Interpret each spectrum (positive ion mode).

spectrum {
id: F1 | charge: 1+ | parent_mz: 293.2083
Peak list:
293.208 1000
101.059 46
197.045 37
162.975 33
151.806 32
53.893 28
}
No annotation. RT = 3.3 min CE 30.

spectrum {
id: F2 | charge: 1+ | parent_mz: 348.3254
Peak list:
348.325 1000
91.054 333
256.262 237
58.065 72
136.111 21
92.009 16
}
Ion formula C23H42NO+; adduct and structure open. Class: Benzene and substituted derivatives. (p = 1.00). RT = 2.6 min CE 30.
Assigned peaks: 348.325 precursor; 256.262 C16H34NO+ (C7H8 lost); 136.111 C9H14N+; 91.054 C7H7+; 58.065 C3H8N+

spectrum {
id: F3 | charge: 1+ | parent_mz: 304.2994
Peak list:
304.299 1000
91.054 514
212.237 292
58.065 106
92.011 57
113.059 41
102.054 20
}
Ion formula C21H38N+; adduct and structure open. (p = 1.00). RT = 3.0 min CE 30.
Assigned peaks: 304.299 precursor; 212.237 C14H30N+ (C7H8 lost); 91.054 C7H7+; 58.065 C3H8N+

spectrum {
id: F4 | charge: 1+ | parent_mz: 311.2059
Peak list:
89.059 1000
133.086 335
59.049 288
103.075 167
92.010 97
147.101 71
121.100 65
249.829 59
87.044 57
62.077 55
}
Likely formula C14H30O7 ([M+H]+, ion C14H31O7+). Class: Organooxygen compounds. (p = 0.98). RT = 2.5 min CE 30.
Assigned peaks: 147.101 C7H15O3+ (C7H16O4 lost); 133.086 C6H13O3+ (C8H18O4 lost); 121.100 C9H13+ (C5H18O7 lost); 103.075 C5H11O2+; 89.059 C4H9O2+; 87.044 C4H7O2+; 59.049 C3H7O+
Chance of each structure for C14H30O7 [M+H]+: 8% CC(O)COC(C)COCCOCCOCCOCCO (in silico); 7% CC(CO)OCC(C)OCCOCCOCCOCCO (in silico); 3% CC(O)COCCOCCOCCOCCOCC(C)O (in silico); 82% none of these

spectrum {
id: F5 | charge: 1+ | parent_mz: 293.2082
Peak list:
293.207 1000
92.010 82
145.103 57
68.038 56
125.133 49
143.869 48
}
No confident match or formula. RT = 3.2 min CE 30.

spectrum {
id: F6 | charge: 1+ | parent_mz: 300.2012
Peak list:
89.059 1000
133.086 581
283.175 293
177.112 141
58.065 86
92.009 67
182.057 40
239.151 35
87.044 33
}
[M+NH4]+ of C12H26O7: Hexaethylene glycol, OCCOCCOCCOCCOCCOCCO. (p = 0.93). RT = 2.4 min CE 30.
Assigned peaks: 283.175 C12H27O7+ (NH3 lost); 133.086 C6H13O3+ (C6H17NO4 lost); 89.059 C4H9O2+
Chance of each structure for C12H26O7 [M+NH4]+: 93% Hexaethylene glycol, OCCOCCOCCOCCOCCOCCO; 7% none of these

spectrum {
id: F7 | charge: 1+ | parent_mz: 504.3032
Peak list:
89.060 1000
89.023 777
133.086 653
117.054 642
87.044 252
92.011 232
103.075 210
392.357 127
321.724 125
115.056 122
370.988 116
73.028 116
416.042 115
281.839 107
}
Likely formula C21H42O12 ([M+NH4]+, ion C21H46NO12+). (p = 0.92). RT = 2.6 min CE 30.
Assigned peaks: 133.086 C6H13O3+; 117.054 C5H9O3+; 103.075 C5H11O2+; 89.060 C4H9O2+; 89.023 C3H5O3+; 87.044 C4H7O2+; 73.028 C3H5O2+
Chance of each structure for C21H42O12 [M+NH4]+: 22% CCOC(=O)OCCOCCOCCOCCOCCOCCOCCOCCOCCO (in silico); 78% none of these

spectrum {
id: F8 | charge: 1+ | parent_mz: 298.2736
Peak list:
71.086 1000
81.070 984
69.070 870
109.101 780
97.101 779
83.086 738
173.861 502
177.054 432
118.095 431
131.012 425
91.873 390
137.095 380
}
Ion formula C18H36NO2+; adduct and structure open. (p = 1.00). RT = 3.3 min CE 30.
Assigned peaks: 137.095 C9H13O+ (C9H23NO lost); 109.101 C8H13+ (C10H23NO2 lost); 97.101 C7H13+; 83.086 C6H11+; 81.070 C6H9+; 71.086 C5H11+; 69.070 C5H9+

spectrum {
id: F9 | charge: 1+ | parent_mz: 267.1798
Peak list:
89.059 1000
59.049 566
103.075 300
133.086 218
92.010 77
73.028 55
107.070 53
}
Likely formula C12H26O6 ([M+H]+, ion C12H27O6+). (p = 0.98). RT = 2.4 min CE 30.
Assigned peaks: 133.086 C6H13O3+ (C6H14O3 lost); 107.070 C4H11O3+ (C8H16O3 lost); 103.075 C5H11O2+ (C7H16O4 lost); 89.059 C4H9O2+ (C8H18O4 lost); 73.028 C3H5O2+ (C9H22O4 lost); 59.049 C3H7O+
Chance of each structure for C12H26O6 [M+H]+: 8% CC(O)COCCOCCOCCOCC(C)O; 5% CC(CO)OCCOCCOCCOC(C)CO; 5% OCCCOCCOCCOCCOCCCO; 4% CC(CO)OCC(C)OCCOCCOCCO (in silico); 3% CC(O)COC(C)COCCOCCOCCO (in silico); 75% none of these

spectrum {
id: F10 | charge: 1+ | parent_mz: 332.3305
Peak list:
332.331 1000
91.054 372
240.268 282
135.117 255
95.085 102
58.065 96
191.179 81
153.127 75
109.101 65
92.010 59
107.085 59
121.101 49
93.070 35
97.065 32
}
Ion formula C23H42N+; adduct and structure open. (p = 1.00). RT = 3.1 min CE 30.
Assigned peaks: 332.331 precursor; 240.268 C16H34N+ (C7H8 lost); 191.179 C14H23+ (C9H19N lost); 135.117 C10H15+ (C13H27N lost); 121.101 C9H13+; 109.101 C8H13+; 107.085 C8H11+; 95.085 C7H11+; 93.070 C7H9+; 91.054 C7H7+; 58.065 C3H8N+

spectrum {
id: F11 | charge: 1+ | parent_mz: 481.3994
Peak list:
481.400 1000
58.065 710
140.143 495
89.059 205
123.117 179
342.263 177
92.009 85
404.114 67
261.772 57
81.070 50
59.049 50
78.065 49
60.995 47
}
Tentative: Bis(2,2,6,6-tetramethyl-4-piperidyl)sebacate (C28H52N2O4, [M+H]+), CC1(C)CC(OC(=O)CCCCCCCCC(=O)OC2CC(C)(C)NC(C)(C)C2)CC(C)(C)N1, or a close isomer. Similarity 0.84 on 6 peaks. RT = 2.6 min CE 30.
Assigned peaks: 481.400 precursor; 342.263 C19H36NO4+ (C9H17N lost); 140.143 C9H18N+; 123.117 C9H15+; 81.070 C6H9+; 58.065 C3H8N+

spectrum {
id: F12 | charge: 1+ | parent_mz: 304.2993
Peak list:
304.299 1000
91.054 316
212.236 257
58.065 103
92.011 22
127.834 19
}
[M]+ of C21H38N: Benzododecinium, CCCCCCCCCCCC[N+](C)(C)Cc1ccccc1, or an isomer much like it. (p = 0.96). RT = 3.1 min CE 30.
Assigned peaks: 304.299 precursor; 212.236 C14H30N+ (C7H8 lost); 91.054 C7H7+; 58.065 C3H8N+
Chance of each structure for C21H38N [M]+: 96% Benzododecinium, CCCCCCCCCCCC[N+](C)(C)Cc1ccccc1; 4% none of these

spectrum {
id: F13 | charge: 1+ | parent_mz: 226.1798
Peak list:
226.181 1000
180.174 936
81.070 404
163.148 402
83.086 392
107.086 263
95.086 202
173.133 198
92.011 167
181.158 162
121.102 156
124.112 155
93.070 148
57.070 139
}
Ion formula C13H24NO2+; adduct and structure open. (p = 1.00). RT = 3.0 min CE 30.
Assigned peaks: 226.181 precursor; 181.158 C12H21O+ (CH3NO lost); 180.174 C12H22N+ (CH2O2 lost); 163.148 C12H19+ (CH5NO2 lost); 124.112 C8H14N+ (C5H10O2 lost); 121.102 C9H13+ (C4H11NO2 lost); 107.086 C8H11+ (C5H13NO2 lost); 95.086 C7H11+ (C6H13NO2 lost); 93.070 C7H9+ (C6H15NO2 lost); 83.086 C6H11+ (C7H13NO2 lost); 81.070 C6H9+ (C7H15NO2 lost); 57.070 C4H9+ (C9H15NO2 lost)

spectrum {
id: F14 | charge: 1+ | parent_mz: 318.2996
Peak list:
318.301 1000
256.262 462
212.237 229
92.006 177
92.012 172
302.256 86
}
Ion formula C18H40NO3+; adduct and structure open. (p = 0.99). RT = 3.1 min CE 30.
Assigned peaks: 318.301 precursor; 256.262 C16H34NO+ (C2H6O2 lost); 212.237 C14H30N+ (C4H10O3 lost)

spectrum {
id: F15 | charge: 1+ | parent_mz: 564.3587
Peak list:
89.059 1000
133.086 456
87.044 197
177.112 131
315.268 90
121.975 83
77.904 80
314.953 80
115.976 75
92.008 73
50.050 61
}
[M+NH4]+ of C24H50O13: dodecaethylene glycol, OCCOCCOCCOCCOCCOCCOCCOCCOCCOCCOCCOCCO. (p = 0.94). RT = 2.4 min CE 30.
Assigned peaks: 177.112 C8H17O4+; 133.086 C6H13O3+; 89.059 C4H9O2+; 87.044 C4H7O2+
Chance of each structure for C24H50O13 [M+NH4]+: 94% dodecaethylene glycol, OCCOCCOCCOCCOCCOCCOCCOCCOCCOCCOCCOCCO; 6% none of these

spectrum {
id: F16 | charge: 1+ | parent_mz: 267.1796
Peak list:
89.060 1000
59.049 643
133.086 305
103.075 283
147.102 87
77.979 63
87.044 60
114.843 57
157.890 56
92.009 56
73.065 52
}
Likely formula C12H26O6 ([M+H]+, ion C12H27O6+). Class: Organooxygen compounds. (p = 0.98). RT = 2.7 min CE 30.
Assigned peaks: 147.102 C7H15O3+ (C5H12O3 lost); 133.086 C6H13O3+ (C6H14O3 lost); 103.075 C5H11O2+ (C7H16O4 lost); 89.060 C4H9O2+ (C8H18O4 lost); 87.044 C4H7O2+ (C8H20O4 lost); 73.065 C4H9O+ (C8H18O5 lost); 59.049 C3H7O+
Chance of each structure for C12H26O6 [M+H]+: 8% CC(O)COCCOCCOCCOCC(C)O; 5% CC(CO)OCCOCCOCCOC(C)CO; 5% OCCCOCCOCCOCCOCCCO; 4% CC(CO)OCC(C)OCCOCCOCCO (in silico); 3% CC(O)COC(C)COCCOCCOCCO (in silico); 75% none of these

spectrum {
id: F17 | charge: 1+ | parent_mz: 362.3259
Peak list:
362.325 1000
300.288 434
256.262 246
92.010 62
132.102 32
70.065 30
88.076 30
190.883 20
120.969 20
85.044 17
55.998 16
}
Ion formula C20H44NO4+; adduct and structure open. (p = 0.97). RT = 3.0 min CE 30.
Assigned peaks: 362.325 precursor; 300.288 C18H38NO2+ (C2H6O2 lost); 256.262 C16H34NO+ (C4H10O3 lost); 132.102 C6H14NO2+; 88.076 C4H10NO+; 70.065 C4H8N+

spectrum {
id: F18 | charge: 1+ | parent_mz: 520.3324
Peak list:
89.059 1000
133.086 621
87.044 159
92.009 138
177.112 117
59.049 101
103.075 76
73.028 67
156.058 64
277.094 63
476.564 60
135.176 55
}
[M+NH4]+ of C22H46O12: undecaethylene glycol, OCCOCCOCCOCCOCCOCCOCCOCCOCCOCCOCCO. Class: Organooxygen compounds. (p = 0.93). RT = 2.6 min CE 30.
Assigned peaks: 177.112 C8H17O4+; 133.086 C6H13O3+; 103.075 C5H11O2+; 89.059 C4H9O2+; 87.044 C4H7O2+; 73.028 C3H5O2+; 59.049 C3H7O+
Chance of each structure for C22H46O12 [M+NH4]+: 93% undecaethylene glycol, OCCOCCOCCOCCOCCOCCOCCOCCOCCOCCOCCO; 7% none of these

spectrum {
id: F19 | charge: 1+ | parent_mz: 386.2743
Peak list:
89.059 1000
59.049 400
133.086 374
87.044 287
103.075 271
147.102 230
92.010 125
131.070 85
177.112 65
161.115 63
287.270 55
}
Likely formula C17H36O8 ([M+NH4]+, ion C17H40NO8+). (p = 0.97). RT = 2.4 min CE 30.
Assigned peaks: 177.112 C8H17O4+; 147.102 C7H15O3+; 133.086 C6H13O3+; 131.070 C6H11O3+; 103.075 C5H11O2+; 89.059 C4H9O2+; 87.044 C4H7O2+; 59.049 C3H7O+

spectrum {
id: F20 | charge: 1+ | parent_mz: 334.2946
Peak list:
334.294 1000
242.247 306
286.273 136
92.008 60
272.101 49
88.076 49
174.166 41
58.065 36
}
Ion formula C18H40NO4+; adduct and structure open. (p = 0.98). RT = 3.1 min CE 30.
Assigned peaks: 334.294 precursor; 286.273 C17H36NO2+ (CH4O2 lost); 242.247 C15H32NO+ (C3H8O3 lost); 88.076 C4H10NO+; 58.065 C3H8N+
Chance of each structure for C18H40NO4 [M]+: 12% CCCCCCCCCCCC[N+](CO)(CCO)CC(O)CO (in silico); 4% CCCCCCCCCCCC[N+](CCO)(CCO)CC(O)O (in silico); 84% none of these

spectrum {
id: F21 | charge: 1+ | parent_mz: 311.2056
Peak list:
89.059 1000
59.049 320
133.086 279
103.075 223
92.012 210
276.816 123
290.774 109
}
Likely formula C14H30O7 ([M+H]+, ion C14H31O7+). (p = 0.96). RT = 2.7 min CE 30.
Assigned peaks: 133.086 C6H13O3+ (C8H18O4 lost); 103.075 C5H11O2+; 89.059 C4H9O2+; 59.049 C3H7O+
Chance of each structure for C14H30O7 [M+H]+: 8% CC(O)COC(C)COCCOCCOCCOCCO (in silico); 7% CC(CO)OCC(C)OCCOCCOCCOCCO (in silico); 3% CC(O)COCCOCCOCCOCCOCC(C)O (in silico); 82% none of these

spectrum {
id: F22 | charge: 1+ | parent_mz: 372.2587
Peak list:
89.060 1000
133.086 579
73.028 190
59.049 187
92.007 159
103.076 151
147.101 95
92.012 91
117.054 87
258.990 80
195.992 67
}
Likely formula C16H34O8 ([M+NH4]+, ion C16H38NO8+). Class: Organooxygen compounds. (p = 0.95). RT = 2.4 min CE 30.
Assigned peaks: 147.101 C7H15O3+; 133.086 C6H13O3+; 117.054 C5H9O3+; 103.076 C5H11O2+; 89.060 C4H9O2+; 73.028 C3H5O2+; 59.049 C3H7O+
Chance of each structure for C16H34O8 [M+NH4]+: 8% COCCOCCOCCOCCOCCOCCOCCOC; 6% CC(O)COC(C)COCCOCCOCCOCCOCCO (in silico); 4% OCCCOCCOCCOCCOCCOCCOCCCO; 82% none of these

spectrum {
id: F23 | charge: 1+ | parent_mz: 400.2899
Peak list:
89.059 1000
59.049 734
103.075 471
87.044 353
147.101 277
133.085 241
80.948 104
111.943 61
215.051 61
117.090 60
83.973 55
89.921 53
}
Likely formula C18H38O8 ([M+NH4]+, ion C18H42NO8+). (p = 0.97). RT = 2.5 min CE 30.
Assigned peaks: 147.101 C7H15O3+; 133.085 C6H13O3+; 117.090 C6H13O2+; 103.075 C5H11O2+; 89.059 C4H9O2+; 87.044 C4H7O2+; 59.049 C3H7O+

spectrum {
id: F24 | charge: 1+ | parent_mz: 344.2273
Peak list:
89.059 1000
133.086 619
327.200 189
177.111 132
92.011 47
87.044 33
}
[M+NH4]+ of C14H30O8: heptaethylene glycol, OCCOCCOCCOCCOCCOCCOCCO. Class: Organooxygen compounds. (p = 0.96). RT = 2.6 min CE 30.
Assigned peaks: 327.200 C14H31O8+ (NH3 lost); 177.111 C8H17O4+ (C6H17NO4 lost); 133.086 C6H13O3+; 89.059 C4H9O2+
Chance of each structure for C14H30O8 [M+NH4]+: 96% heptaethylene glycol, OCCOCCOCCOCCOCCOCCOCCO; 4% none of these

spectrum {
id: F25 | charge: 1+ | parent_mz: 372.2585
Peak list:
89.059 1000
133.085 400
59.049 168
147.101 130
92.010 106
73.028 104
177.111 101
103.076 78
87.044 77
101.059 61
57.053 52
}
Likely formula C16H34O8 ([M+NH4]+, ion C16H38NO8+). (p = 0.97). RT = 2.6 min CE 30.
Assigned peaks: 177.111 C8H17O4+ (C8H21NO4 lost); 147.101 C7H15O3+; 133.085 C6H13O3+; 103.076 C5H11O2+; 101.059 C5H9O2+; 89.059 C4H9O2+; 87.044 C4H7O2+; 73.028 C3H5O2+; 59.049 C3H7O+
Chance of each structure for C16H34O8 [M+NH4]+: 8% COCCOCCOCCOCCOCCOCCOCCOC; 6% CC(O)COC(C)COCCOCCOCCOCCOCCO (in silico); 4% OCCCOCCOCCOCCOCCOCCOCCCO; 82% none of these

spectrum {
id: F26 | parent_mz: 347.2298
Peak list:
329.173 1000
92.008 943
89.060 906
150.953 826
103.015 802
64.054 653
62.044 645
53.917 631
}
Unassigned. RT = 2.5 min CE 30.

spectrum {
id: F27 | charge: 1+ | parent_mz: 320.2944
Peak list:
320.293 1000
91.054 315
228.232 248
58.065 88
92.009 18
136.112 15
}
Likely formula C21H38NO ([M]+, ion C21H38NO+). (p = 0.94). RT = 2.5 min CE 30.
Assigned peaks: 320.293 precursor; 228.232 C14H30NO+ (C7H8 lost); 136.112 C9H14N+ (C12H24O lost); 91.054 C7H7+; 58.065 C3H8N+
Chance of each structure for C21H38NO [M]+: 48% benzyl-(12-hydroxydodecyl)-dimethylazanium, C[N+](C)(CCCCCCCCCCCCO)Cc1ccccc1; 12% benzyl-(2-hydroxydodecyl)-dimethylazanium, CCCCCCCCCCC(O)C[N+](C)(C)Cc1ccccc1; 10% benzyl-(11-hydroxydodecyl)-dimethylazanium, CC(O)CCCCCCCCCC[N+](C)(C)Cc1ccccc1; 30% none of these

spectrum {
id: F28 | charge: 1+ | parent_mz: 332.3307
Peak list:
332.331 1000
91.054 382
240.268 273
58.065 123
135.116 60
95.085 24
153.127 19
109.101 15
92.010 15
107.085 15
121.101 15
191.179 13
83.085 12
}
Ion formula C23H42N+; adduct and structure open. (p = 1.00). RT = 3.2 min CE 30.
Assigned peaks: 332.331 precursor; 240.268 C16H34N+ (C7H8 lost); 135.116 C10H15+ (C13H27N lost); 95.085 C7H11+; 91.054 C7H7+; 58.065 C3H8N+

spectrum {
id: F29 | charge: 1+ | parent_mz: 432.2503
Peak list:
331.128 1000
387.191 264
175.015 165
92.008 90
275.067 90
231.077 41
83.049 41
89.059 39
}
No confident match or formula. RT = 3.1 min CE 30.

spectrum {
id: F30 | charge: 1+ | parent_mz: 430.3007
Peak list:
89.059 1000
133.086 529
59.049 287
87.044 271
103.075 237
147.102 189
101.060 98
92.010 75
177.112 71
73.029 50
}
Likely formula C19H40O9 ([M+NH4]+, ion C19H44NO9+). (p = 0.94). RT = 2.6 min CE 30.
Assigned peaks: 177.112 C8H17O4+; 147.102 C7H15O3+; 133.086 C6H13O3+; 103.075 C5H11O2+; 101.060 C5H9O2+; 89.059 C4H9O2+; 87.044 C4H7O2+; 73.029 C3H5O2+; 59.049 C3H7O+

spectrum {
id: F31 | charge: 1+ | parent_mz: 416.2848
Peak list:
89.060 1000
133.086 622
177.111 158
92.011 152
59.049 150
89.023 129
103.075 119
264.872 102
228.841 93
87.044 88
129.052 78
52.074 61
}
Likely formula C18H38O9 ([M+NH4]+, ion C18H42NO9+). (p = 0.95). RT = 2.5 min CE 30.
Assigned peaks: 177.111 C8H17O4+; 133.086 C6H13O3+; 103.075 C5H11O2+; 89.060 C4H9O2+; 89.023 C3H5O3+; 87.044 C4H7O2+; 59.049 C3H7O+
Chance of each structure for C18H38O9 [M+NH4]+: 13% CC(O)COC(C)COCCOCCOCCOCCOCCOCCO (in silico); 5% COCCOCCOCCOCCOCCOCCOCCOCCCO; 5% COCCOCCOCCOCCOCCOCCOCCOCCOC; 3% CC(CO)OCC(C)OCCOCCOCCOCCOCCOCCO (in silico); 74% none of these

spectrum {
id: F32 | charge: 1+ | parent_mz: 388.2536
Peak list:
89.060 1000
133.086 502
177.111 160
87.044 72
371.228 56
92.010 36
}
[M+NH4]+ of C16H34O9: Octaethylene glycol, OCCOCCOCCOCCOCCOCCOCCOCCO. (p = 0.91). RT = 2.6 min CE 30.
Assigned peaks: 177.111 C8H17O4+; 133.086 C6H13O3+; 89.060 C4H9O2+; 87.044 C4H7O2+
Chance of each structure for C16H34O9 [M+NH4]+: 91% Octaethylene glycol, OCCOCCOCCOCCOCCOCCOCCOCCO; 9% none of these

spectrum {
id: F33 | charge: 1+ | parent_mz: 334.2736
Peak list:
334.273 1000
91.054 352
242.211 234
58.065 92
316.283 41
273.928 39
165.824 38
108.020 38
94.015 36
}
Likely formula C21H36NO2 ([M]+, ion C21H36NO2+). (p = 0.96). RT = 2.4 min CE 30.
Assigned peaks: 334.273 precursor; 242.211 C14H28NO2+ (C7H8 lost); 108.020 C6H4O2+•; 91.054 C7H7+; 58.065 C3H8N+
Chance of each structure for C21H36NO2 [M]+: 20% C[N+](C)(CCCCCCCCCCCC(=O)O)Cc1ccccc1 (in silico); 80% none of these

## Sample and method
Organism or sample type: Mus musculus
Mass spectrometer: Thermo Q Exactive Orbitrap
Treatment: even-chain fatty acid mix (FA 16:0, FA 16:1(9Z))
Strain: 3T3-L1
Time: 96 h
Material: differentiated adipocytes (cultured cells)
Genotype: wild type
Dose: 100 uM
Title: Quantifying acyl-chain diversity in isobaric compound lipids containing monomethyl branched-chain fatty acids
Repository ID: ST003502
